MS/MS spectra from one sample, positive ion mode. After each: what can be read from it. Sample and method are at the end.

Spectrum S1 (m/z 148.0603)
56.049 5 C3H6N+ (C2H4O4 lost)
84.044 100 C4H6NO+ (CH2O2 + H2O lost)
102.055 33 C4H8NO2+ (CH2O2 lost)
130.050 38 C5H8NO3+ (H2O lost)
130.086 4
148.060 39 C5H10NO4+ precursor
-> glutamic acid, NC(CCC(=O)O)C(=O)O; C5H9NO4, [M+H]+. No standard was run. Confidence 0.94. Energy setting: 30.
Candidates for C5H9NO4 [M+H]+, with the chance of each: glutamic acid, NC(CCC(=O)O)C(=O)O: 94%; other: 6%

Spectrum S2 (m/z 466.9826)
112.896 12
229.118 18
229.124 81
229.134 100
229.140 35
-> No confident match or formula. Energy setting: 30.

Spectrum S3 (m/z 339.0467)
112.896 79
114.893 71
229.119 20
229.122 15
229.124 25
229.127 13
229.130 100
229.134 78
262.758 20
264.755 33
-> Unknown. Energy setting: 30.

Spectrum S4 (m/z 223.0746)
88.021 48 C3H6NS+
134.027 100 C4H8NO2S+ (C3H7NO2 lost)
164.930 30
223.075 42 C7H15N2O4S+ precursor
-> Likely formula C7H14N2O4S ([M+H]+, ion C7H15N2O4S+). Confidence 0.93. Energy setting: 30.
Candidates for C7H14N2O4S [M+H]+, with the chance of each: Cystathionine, NC(CCSCC(N)C(=O)O)C(=O)O: 20%; other: 80%

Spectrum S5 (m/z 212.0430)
90.055 60 C3H8NO2+
114.066 41 C4H8N3O+ (H3PO4 lost)
114.128 7
122.995 12
123.980 14 CH3NO4P+ (C3H8N2O lost)
167.154 20
194.033 9 C4H9N3O4P+ (H2O lost)
194.138 7
195.017 7 C4H8N2O5P+ (NH3 lost)
212.043 100 C4H11N3O5P+ precursor
-> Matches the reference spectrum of Phosphocreatine. Formula C4H10N3O5P, ion [M+H]+, structure OP(=O)(O)N=C(N)N(C)CC(=O)O. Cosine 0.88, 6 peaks. Energy setting: 30.

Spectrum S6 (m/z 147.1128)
64.927 21
84.044 27 C4H6NO+ (C2H9NO lost)
84.081 14 C5H10N+ (CH5NO2 lost)
86.060 100 C4H8NO+ (C2H7NO lost)
123.964 80
130.050 32
130.086 8 C6H12NO2+ (NH3 lost)
147.113 29 C6H15N2O2+ precursor
-> The ion is C6H15N2O2+. Confidence 1.00. Energy setting: 30.

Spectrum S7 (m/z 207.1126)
103.054 6 C8H7+
107.049 5 C7H7O+
120.081 83 C8H10N+ (C3H5NO2 lost)
131.049 10 C9H7O+ (C2H8N2O lost)
149.060 6 C9H9O2+ (C2H6N2 lost)
161.107 14 C10H13N2+ (CH2O2 lost)
166.086 5 C9H12NO2+ (C2H3N lost)
207.113 100 C11H15N2O2+ precursor
-> Likely formula C11H14N2O2 ([M+H]+, ion C11H15N2O2+). Confidence 0.99. Energy setting: 30.
Candidates for C11H14N2O2 [M+H]+, with the chance of each: CC(=N)NC(Cc1ccccc1)C(=O)O (in silico): 20%; other: 80%

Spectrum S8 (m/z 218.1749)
60.081 10 C3H10N+
85.028 100 C4H5O2+
102.091 4 C5H12NO+
159.065 14
218.175 13 C11H24NO3+ precursor
-> The ion is C11H24NO3+. Confidence 0.94. Energy setting: 30.

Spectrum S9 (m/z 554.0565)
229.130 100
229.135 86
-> Unassigned. Energy setting: 30.

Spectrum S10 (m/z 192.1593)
55.054 12 C4H7+
83.049 11 C5H7O+
83.086 19 C6H11+
101.060 100 C5H9O2+ (C4H13NO lost)
119.049 15
192.160 64 C9H22NO3+ precursor
-> Likely formula C9H18O3 ([M+NH4]+, ion C9H22NO3+). Confidence 0.92. Energy setting: 30.

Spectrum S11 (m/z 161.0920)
84.044 93 C4H6NO+ (C2H7NO2 lost)
101.071 5 C4H9N2O+ (C2H4O2 lost)
116.071 8 C5H10NO2+ (CH3NO lost)
144.066 100 C6H10NO3+ (NH3 lost)
161.092 31 C6H13N2O3+ precursor
-> The ion is C6H13N2O3+. Confidence 1.00. Energy setting: 30.

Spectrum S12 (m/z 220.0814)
60.044 18 C2H6NO+
76.039 30 C2H6NO2+
88.039 56 C3H6NO2+
97.028 67 C5H5O2+
156.065 23 C7H10NO3+ (CH2O2 + H2O lost)
202.071 95 C8H12NO5+ (H2O lost)
220.082 100 C8H14NO6+ precursor
-> The ion is C8H14NO6+. Confidence 0.99. Energy setting: 30.

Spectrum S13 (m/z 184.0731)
60.081 8 C3H10N+
86.096 38 C5H12N+ (H3PO4 lost)
98.984 3 H4O4P+ (C5H11N lost)
104.107 2 C5H14NO+ (HPO3 lost)
125.000 28 C2H6O4P+ (C3H9N lost)
139.123 3
184.073 100 C5H15NO4P+ precursor
-> The ion is C5H15NO4P+. Confidence 1.00. Energy setting: 30.

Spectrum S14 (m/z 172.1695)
46.065 8 C2H8N+
57.070 14 C4H9+
70.065 25 C4H8N+
72.081 19 C4H10N+
112.087 12
116.053 8
126.091 20
172.170 100 C10H22NO+ precursor
-> Likely formula C10H21NO ([M+H]+, ion C10H22NO+). Confidence 0.98. Energy setting: 30.
Candidates for C10H21NO [M+H]+, with the chance of each: WS-23, CNC(=O)C(C)(C(C)C)C(C)C: 44%; 2,5-dimethyl-4-(methylamino)heptan-3-one, CCC(C)C(NC)C(=O)C(C)C: 5%; 1,2,2,6,6-Pentamethylpiperidin-4-ol, CN1C(C)(C)CC(O)CC1(C)C: 4%; other: 47%

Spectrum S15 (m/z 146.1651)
58.065 7 C3H8N+ (C4H12N2 lost)
69.070 9
72.081 100 C4H10N+ (C3H10N2 lost)
75.092 13 C3H11N2+ (C4H9N lost)
86.096 20
87.080 7
112.112 19
122.970 6
129.139 18 C7H17N2+ (NH3 lost)
146.165 57 C7H20N3+ precursor
-> [M+H]+, C7H19N3, NCCCCNCCCN, spermidine [level 2]. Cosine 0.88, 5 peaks. Energy setting: 30.

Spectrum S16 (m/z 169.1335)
110.060 65 C6H8NO+ (C3H9N lost)
123.092 29 C7H11N2+ (C2H6O lost)
151.087 51
152.107 100 C9H14NO+ (NH3 lost)
169.134 96 C9H17N2O+ precursor
-> Likely formula C9H16N2O ([M+H]+, ion C9H17N2O+). Confidence 0.92. Energy setting: 30.
Candidates for C9H16N2O [M+H]+, with the chance of each: 2,2,5,5-tetramethyl-2,5-dihydro-1H-pyrrole-3-carboxamide, CC1(C)C=C(C(N)=O)C(C)(C)N1: 7%; 4-amino-N-propylcyclopentene-1-carboxamide, CCCNC(=O)C1=CCC(N)C1: 5%; other: 88%

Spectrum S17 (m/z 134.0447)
43.018 6 C2H3O+ (C2H5NO3 lost)
46.029 14 CH4NO+ (C3H4O3 lost)
72.081 4
74.024 100 C2H4NO2+ (C2H4O2 lost)
88.039 79 C3H6NO2+ (CH2O2 lost)
98.096 5
116.034 20 C4H6NO3+ (H2O lost)
134.045 33 C4H8NO4+ precursor
-> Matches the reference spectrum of Aspartic acid. Formula C4H7NO4, ion [M+H]+, structure NC(CC(=O)O)C(=O)O. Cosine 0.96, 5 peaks. Energy setting: 30.

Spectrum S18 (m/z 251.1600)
59.049 9 C3H7O+
72.081 100 C4H10N+
198.112 24 C10H16NO3+ (2 H2O + NH3 lost)
206.081 21
215.139 15 C10H19N2O3+ (2 H2O lost)
216.123 33 C10H18NO4+ (H2O + NH3 lost)
229.121 13
229.125 21
229.130 25
229.135 22
229.141 8
233.150 14 C10H21N2O4+ (H2O lost)
234.134 8 C10H20NO5+ (NH3 lost)
251.160 96 C10H23N2O5+ precursor
-> Likely formula C10H22N2O5 ([M+H]+, ion C10H23N2O5+). Likely class: Organooxygen compounds. Confidence 0.94. Energy setting: 30.
Candidates for C10H22N2O5 [M+H]+, with the chance of each: NCCCCNCC(=O)C(O)C(O)C(O)CO (in silico): 5%; NCCCCNC1C(O)OC(CO)C(O)C1O (in silico): 4%; NCCCCNCC1(O)OC(CO)C(O)C1O (in silico): 4%; NCCCCNC(C=O)C(O)C(O)C(O)CO (in silico): 3%; other: 84%

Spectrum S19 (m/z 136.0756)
91.054 58 C7H7+ (CH3NO lost)
118.065 3 C8H8N+ (H2O lost)
119.049 30 C8H7O+ (NH3 lost)
136.076 100 C8H10NO+ precursor
-> The ion is C8H10NO+. Confidence 1.00. Energy setting: 30.

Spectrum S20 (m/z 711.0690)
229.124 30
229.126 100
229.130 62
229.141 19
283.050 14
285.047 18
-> Unknown. Energy setting: 30.

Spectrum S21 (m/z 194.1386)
45.033 4 C2H5O+
70.065 54 C4H8N+
88.076 6 C4H10NO+
114.066 8
132.102 84 C6H14NO2+ (C2H6O2 lost)
135.044 6
194.139 100 C8H20NO4+ precursor
-> Likely formula C8H19NO4 ([M+H]+, ion C8H20NO4+). Confidence 0.98. Energy setting: 30.
Candidates for C8H19NO4 [M+H]+, with the chance of each: 2-[2-(2-hydroxyethoxy)ethyl-(2-hydroxyethyl)amino]ethanol, OCCOCCN(CCO)CCO: 16%; 2-[2-[2-(2-hydroxyethoxy)ethylamino]ethoxy]ethanol, OCCOCCNCCOCCO: 8%; other: 76%

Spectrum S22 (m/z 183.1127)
137.107 28 C8H13N2+ (CH2O2 lost)
155.975 8
165.102 54 C9H13N2O+ (H2O lost)
183.113 100 C9H15N2O2+ precursor
-> Likely formula C9H14N2O2 ([M+H]+, ion C9H15N2O2+). Confidence 0.94. Energy setting: 30.

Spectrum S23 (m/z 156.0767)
58.065 9
83.060 4 C4H7N2+ (C2H3NO2 lost)
95.060 6 C5H7N2+ (CH3NO2 lost)
110.071 100 C5H8N3+ histidine immonium
156.077 56 C6H10N3O2+ precursor
-> C6H9N3O2, seen as [M+H]+. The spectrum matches histidine, NC(Cc1cnc[nH]1)C(=O)O (MSI level 2). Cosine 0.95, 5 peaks. Energy setting: 30.

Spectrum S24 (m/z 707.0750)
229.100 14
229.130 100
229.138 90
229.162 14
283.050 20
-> Unassigned. Energy setting: 30.

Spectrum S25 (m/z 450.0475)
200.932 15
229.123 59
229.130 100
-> No confident match or formula. Energy setting: 30.

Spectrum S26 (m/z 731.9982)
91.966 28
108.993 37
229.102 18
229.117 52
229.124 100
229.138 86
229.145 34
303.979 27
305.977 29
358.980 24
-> Not annotated. Energy setting: 30.

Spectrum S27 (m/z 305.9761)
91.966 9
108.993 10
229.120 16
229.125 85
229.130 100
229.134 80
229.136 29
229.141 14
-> No confident match or formula. Energy setting: 30.

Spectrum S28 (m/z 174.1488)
58.065 21 C3H8N+
69.070 2 C5H9+
85.065 2 C5H9O+ (C4H11NO lost)
111.117 3 C8H15+ (CH5NO2 lost)
139.112 2 C9H15O+ (H2O + NH3 lost)
174.149 100 C9H20NO2+ precursor
-> Likely formula C9H19NO2 ([M+H]+, ion C9H20NO2+). Confidence 0.91. Energy setting: 30.

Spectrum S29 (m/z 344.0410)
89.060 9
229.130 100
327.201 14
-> Unassigned. Energy setting: 30.

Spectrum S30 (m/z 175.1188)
60.056 40
70.065 66 C4H8N+
88.021 28
116.071 25 C5H10NO2+ (CH5N3 lost)
130.032 22
130.098 9 C5H12N3O+ (CH3NO lost)
158.092 9 C6H12N3O2+ (NH3 lost)
175.119 100 C6H15N4O2+ precursor
-> [M+H]+ of Arginine (C6H14N4O2); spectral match. N=C(N)NCCCC(N)C(=O)O. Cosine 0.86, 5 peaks. Energy setting: 30.

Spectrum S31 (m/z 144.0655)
84.044 100 C4H6NO+ (C2H4O2 lost)
116.071 7 C5H10NO2+ (CO lost)
144.066 55 C6H10NO3+ precursor
-> The ion is C6H10NO3+. Confidence 1.00. Energy setting: 30.

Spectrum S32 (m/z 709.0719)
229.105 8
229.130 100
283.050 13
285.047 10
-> Not annotated. Energy setting: 30.

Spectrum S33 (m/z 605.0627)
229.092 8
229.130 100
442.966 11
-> Unknown. Energy setting: 30.
